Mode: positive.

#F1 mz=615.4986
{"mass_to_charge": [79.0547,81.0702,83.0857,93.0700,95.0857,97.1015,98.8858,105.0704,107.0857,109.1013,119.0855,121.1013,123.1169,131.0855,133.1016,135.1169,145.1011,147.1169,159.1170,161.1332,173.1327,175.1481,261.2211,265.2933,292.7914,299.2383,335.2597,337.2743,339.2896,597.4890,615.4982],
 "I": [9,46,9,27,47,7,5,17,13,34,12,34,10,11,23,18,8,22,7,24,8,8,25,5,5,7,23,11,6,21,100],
 "ann": ["C6H7+","C6H9+","C6H11+","C7H9+","C7H11+","C7H13+","","C8H9+","C8H11+","C8H13+","C9H11+","C9H13+","C9H15+","C10H11+","C10H13+","C10H15+","C11H13+","C11H15+","C12H15+","C12H17+","C13H17+","C13H19+","C18H29O+","","","","","C21H37O3+","C21H39O3+","C39H65O4+","precursor"]}
What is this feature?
Ion formula C39H67O5+; adduct and structure open. Likely class: Glycerolipids. Confidence 0.99. Observed at 381 s.

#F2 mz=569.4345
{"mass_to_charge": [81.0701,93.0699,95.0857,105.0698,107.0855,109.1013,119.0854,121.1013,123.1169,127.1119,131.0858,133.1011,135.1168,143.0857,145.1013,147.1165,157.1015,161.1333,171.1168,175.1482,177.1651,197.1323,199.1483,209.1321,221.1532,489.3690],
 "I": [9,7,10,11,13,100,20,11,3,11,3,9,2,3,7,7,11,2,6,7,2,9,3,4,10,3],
 "ann": ["C6H9+","C7H9+","C7H11+","C8H9+","C8H11+","C8H13+","C9H11+","C9H13+","","C8H15O+","","C10H13+","","","C11H13+","C11H15+","C12H13+","","C13H15+","C13H19+","","C15H17+","","","C14H21O2+",""]}
Best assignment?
C40H57O2+; most likely C40H56O2 as [M+H]+. No structure assigned. Likely class: Prenol lipids. Confidence 0.93. Observed at 387 s.
Chance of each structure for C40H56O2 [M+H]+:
- Zeaxanthin, CC(C=CC=C(C)C=CC1=C(C)CC(O)CC1(C)C)=CC=CC=C(C)C=CC=C(C)C=CC1=C(C)CC(O)CC1(C)C, p=0.30
- CC(C=CC=C(C)C=CC1=C(C)CCCC1(C)C)=CC=CC=C(C)C=CC=C(C)C1=CC2C(C)(C)CC(O)CC2(C)O1, p=0.05
- Cryptocapsin, CC(C=CC=C(C)C=CC(=O)C1(C)CC(O)CC1(C)C)=CC=CC=C(C)C=CC=C(C)C=CC1=C(C)CCCC1(C)C, p=0.04
- not listed, p=0.61

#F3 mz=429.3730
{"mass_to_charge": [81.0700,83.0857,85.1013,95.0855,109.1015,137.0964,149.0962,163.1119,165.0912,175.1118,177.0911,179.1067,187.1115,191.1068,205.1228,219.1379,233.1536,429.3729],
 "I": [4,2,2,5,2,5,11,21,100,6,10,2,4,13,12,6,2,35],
 "ann": ["C6H9+","","","C7H11+","","C9H13O+","C10H13O+","C11H15O+","C10H13O2+","C12H15O+","C11H13O2+","","","C12H15O2+","C13H17O2+","C14H19O2+","","precursor"]}
Which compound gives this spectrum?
Ion formula C29H49O2+; adduct and structure open. Likely class: Prenol lipids. Confidence 0.99. Observed at 388 s.

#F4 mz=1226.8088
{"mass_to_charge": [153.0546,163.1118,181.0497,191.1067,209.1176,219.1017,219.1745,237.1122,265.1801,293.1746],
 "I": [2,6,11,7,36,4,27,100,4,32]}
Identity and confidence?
No annotation. Observed at 389 s.

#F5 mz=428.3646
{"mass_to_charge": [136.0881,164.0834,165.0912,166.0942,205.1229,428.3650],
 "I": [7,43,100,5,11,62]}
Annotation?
No annotation. Observed at 393 s.

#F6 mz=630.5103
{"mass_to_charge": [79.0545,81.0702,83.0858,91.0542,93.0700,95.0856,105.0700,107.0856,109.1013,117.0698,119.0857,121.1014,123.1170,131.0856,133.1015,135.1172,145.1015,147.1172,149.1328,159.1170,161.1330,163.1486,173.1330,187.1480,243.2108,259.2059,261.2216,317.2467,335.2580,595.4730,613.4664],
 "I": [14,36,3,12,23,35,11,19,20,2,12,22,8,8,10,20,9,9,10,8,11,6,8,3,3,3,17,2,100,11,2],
 "ann": ["C6H7+","C6H9+","","C7H7+","C7H9+","C7H11+","C8H9+","C8H11+","C8H13+","","C9H11+","C9H13+","C9H15+","C10H11+","C10H13+","C10H15+","C11H13+","C11H15+","C11H17+","C12H15+","C12H17+","C12H19+","C13H17+","","","","C18H29O+","","C21H35O3+","C39H63O4+",""]}
Annotation?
Head-group and chain ions give diacylglycerol: DG 18:3_18:3, C39H64O5, [M+NH4]+. Chain lengths come from the fragments; sn-positions and double-bond positions are open. Observed at 394 s.

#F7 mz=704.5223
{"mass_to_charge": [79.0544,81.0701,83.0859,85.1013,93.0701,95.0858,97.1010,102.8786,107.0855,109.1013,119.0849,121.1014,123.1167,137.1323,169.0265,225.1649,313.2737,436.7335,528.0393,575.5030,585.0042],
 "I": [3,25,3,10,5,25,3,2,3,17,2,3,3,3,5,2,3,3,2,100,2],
 "ann": ["","C6H9+","","C6H13+","C7H9+","C7H11+","","","","C8H13+","","","","","C4H10O5P+","","","","","C37H67O4+",""]}
Annotation?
Ion formula C38H75NO8P+; adduct and structure open. Likely class: Glycerophospholipids. Confidence 1.00. Observed at 396 s.

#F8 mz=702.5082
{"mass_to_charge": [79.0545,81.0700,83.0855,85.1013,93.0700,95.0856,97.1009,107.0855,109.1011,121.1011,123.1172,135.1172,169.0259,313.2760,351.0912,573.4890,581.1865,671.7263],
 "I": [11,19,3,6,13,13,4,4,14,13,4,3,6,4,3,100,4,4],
 "ann": ["C6H7+","C6H9+","","C6H13+","C7H9+","C7H11+","C7H13+","C8H11+","C8H13+","C9H13+","C9H15+","","C4H10O5P+","","","C37H65O4+","",""]}
Annotation?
Ion formula C38H73NO8P+; adduct and structure open. Likely class: Glycerophospholipids. Confidence 0.99. Observed at 396 s.

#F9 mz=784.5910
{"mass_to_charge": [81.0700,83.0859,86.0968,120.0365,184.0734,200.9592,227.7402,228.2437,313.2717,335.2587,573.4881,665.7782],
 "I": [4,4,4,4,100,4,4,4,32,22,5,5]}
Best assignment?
Unknown. Observed at 400 s.

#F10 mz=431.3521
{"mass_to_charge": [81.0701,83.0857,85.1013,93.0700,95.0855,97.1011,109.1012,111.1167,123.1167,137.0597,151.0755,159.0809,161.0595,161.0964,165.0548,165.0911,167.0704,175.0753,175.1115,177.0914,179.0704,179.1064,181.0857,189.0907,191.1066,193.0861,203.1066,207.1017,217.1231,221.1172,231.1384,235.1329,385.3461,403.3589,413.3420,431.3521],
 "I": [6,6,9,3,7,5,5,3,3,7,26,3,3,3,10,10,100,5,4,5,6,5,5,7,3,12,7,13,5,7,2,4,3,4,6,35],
 "ann": ["C6H9+","C6H11+","C6H13+","","C7H11+","C7H13+","C8H13+","","","C8H9O2+","C9H11O2+","","","","C9H9O3+","C10H13O2+","C9H11O3+","C11H11O2+","","C11H13O2+","C10H11O3+","C11H15O2+","C10H13O3+","C12H13O2+","","C11H13O3+","C13H15O2+","C12H15O3+","C14H17O2+","C13H17O3+","","C14H19O3+","","","C28H45O2+","precursor"]}
Annotation?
Ion formula C28H47O3+; adduct and structure open. Confidence 0.99. Observed at 402 s.

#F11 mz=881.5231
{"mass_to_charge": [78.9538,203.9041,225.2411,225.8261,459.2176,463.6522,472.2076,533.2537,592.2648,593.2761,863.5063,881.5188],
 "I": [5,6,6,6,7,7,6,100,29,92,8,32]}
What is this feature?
Not annotated. Observed at 404 s.

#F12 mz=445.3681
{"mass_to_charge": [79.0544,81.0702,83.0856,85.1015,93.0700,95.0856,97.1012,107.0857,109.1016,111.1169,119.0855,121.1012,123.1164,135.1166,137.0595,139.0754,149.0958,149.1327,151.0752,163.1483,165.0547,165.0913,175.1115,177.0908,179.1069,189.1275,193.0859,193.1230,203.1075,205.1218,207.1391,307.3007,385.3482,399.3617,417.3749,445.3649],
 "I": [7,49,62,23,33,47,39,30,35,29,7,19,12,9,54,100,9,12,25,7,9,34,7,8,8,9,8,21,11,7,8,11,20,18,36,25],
 "ann": ["C6H7+","C6H9+","C6H11+","C6H13+","C7H9+","C7H11+","C7H13+","C8H11+","C8H13+","C8H15+","C9H11+","C9H13+","C9H15+","C10H15+","C8H9O2+","C8H11O2+","C10H13O+","C11H17+","C9H11O2+","C12H19+","C9H9O3+","C10H13O2+","C12H15O+","C11H13O2+","C11H15O2+","C13H17O+","C11H13O3+","C12H17O2+","C13H15O2+","C13H17O2+","","C21H39O+","","C28H47O+","","precursor"]}
Annotation?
Ion formula C29H49O3+; adduct and structure open. Confidence 0.98. Observed at 416 s.

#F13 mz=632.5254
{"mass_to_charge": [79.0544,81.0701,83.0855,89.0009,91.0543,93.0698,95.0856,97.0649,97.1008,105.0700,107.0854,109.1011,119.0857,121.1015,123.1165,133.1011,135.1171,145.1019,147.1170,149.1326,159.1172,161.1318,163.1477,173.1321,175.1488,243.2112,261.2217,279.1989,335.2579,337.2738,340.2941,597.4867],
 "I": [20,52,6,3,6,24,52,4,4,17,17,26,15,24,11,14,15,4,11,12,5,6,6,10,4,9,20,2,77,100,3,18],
 "ann": ["C6H7+","C6H9+","C6H11+","","C7H7+","C7H9+","C7H11+","C6H9O+","","C8H9+","C8H11+","C8H13+","C9H11+","C9H13+","C9H15+","C10H13+","C10H15+","","C11H15+","C11H17+","C12H15+","C12H17+","C12H19+","C13H17+","C13H19+","C18H27+","C18H29O+","","C21H35O3+","C21H37O3+","","C39H65O4+"]}
Best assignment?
[M+NH4]+ of DG 18:2_18:3, C39H66O5 (rule-based lipid annotation). Chain lengths come from the fragments; sn-positions and double-bond positions are open. Observed at 416 s.

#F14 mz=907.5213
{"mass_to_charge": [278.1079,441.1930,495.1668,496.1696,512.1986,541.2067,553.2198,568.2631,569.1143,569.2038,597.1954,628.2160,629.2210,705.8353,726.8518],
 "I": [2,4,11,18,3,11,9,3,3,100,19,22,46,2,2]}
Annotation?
No annotation. Observed at 423 s.

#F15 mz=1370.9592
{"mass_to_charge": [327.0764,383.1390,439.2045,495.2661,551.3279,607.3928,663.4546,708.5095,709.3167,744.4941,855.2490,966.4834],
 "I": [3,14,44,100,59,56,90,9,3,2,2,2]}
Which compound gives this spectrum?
Not annotated. Observed at 454 s.

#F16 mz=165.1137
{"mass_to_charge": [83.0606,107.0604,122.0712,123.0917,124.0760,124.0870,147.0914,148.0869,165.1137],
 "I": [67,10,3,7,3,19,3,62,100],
 "ann": ["C4H7N2+","C6H7N2+","","C7H11N2+","","C6H10N3+","","C8H10N3+","precursor"]}
Annotation?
Ion formula C8H13N4+; adduct and structure open. Confidence 1.00. Observed at 459 s.

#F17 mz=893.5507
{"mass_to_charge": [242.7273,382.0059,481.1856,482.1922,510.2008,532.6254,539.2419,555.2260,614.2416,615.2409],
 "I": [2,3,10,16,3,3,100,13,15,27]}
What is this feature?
No confident match or formula. Observed at 460 s.

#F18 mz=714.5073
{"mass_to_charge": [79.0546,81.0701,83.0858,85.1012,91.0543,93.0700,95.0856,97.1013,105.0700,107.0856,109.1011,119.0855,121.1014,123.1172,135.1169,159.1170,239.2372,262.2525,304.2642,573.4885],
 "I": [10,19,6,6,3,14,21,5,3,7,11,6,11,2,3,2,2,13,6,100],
 "ann": ["C6H7+","C6H9+","C6H11+","C6H13+","","C7H9+","C7H11+","C7H13+","","C8H11+","C8H13+","C9H11+","C9H13+","","","","","C18H32N+","C20H34NO+","C37H65O4+"]}
Best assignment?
Fragments are those of a phosphatidylethanolamine. Mass fits PE 34:3, C39H72NO8P, as [M+H]+. Sum composition; the individual chains are not resolved. Observed at 460 s.

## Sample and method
Organism: Cucumis melo
Acquired on: Q Exactive
Sample metadata: material: leaf 2; treatment: Bacillus FZB42
Dataset: bacterized plants
